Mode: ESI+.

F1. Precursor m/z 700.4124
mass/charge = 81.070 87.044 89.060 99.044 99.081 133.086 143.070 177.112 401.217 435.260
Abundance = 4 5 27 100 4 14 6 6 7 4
ann = - [C4H7O2+] [C4H9O2+] [C5H7O2+] - [C6H13O3+] [C7H11O3+] [C8H17O4+] - -
-> C32H62NO15+; most likely C32H58O15 as [M+NH4]+. No structure assigned. Likely class: Carboxylic acids and derivatives. (p = 0.99). RT 505 s.

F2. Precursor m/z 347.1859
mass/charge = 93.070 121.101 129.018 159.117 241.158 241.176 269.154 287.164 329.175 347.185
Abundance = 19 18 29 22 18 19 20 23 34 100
ann = [C7H9+] [C9H13+] [C5H5O4+] [C12H15+] [C17H21O+] - [C18H21O2+] [C18H23O3+] [C20H25O4+] [C20H27O5+ (precursor)]
-> The ion is C20H27O5+. (p = 0.99). RT 518 s.

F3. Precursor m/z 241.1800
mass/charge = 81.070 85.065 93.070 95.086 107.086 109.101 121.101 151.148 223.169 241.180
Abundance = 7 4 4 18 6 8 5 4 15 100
ann = [C6H9+] [C5H9O+] [C7H9+] [C7H11+] [C8H11+] [C8H13+] [C9H13+] [C11H19+] [C14H23O2+] [C14H25O3+ (precursor)]
-> C14H25O3+; most likely C14H24O3 as [M+H]+. No structure assigned. (p = 0.71). RT 506 s.

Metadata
Organism listed for the study: Coral reef
Study design: Exudates released by coral reef primary producers (two corals and three algal types) from Mo'orea were profiled by untargeted LC-MS/MS in incubation experiments. The design compares producer incubations with control seawater aquaria, in day and night incubations.
Material: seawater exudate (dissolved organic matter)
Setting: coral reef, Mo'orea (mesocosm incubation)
Data set: IIN - Coral Reef Metabolites Moorea
Keywords: GNPS, iin, coral reef, Moorea
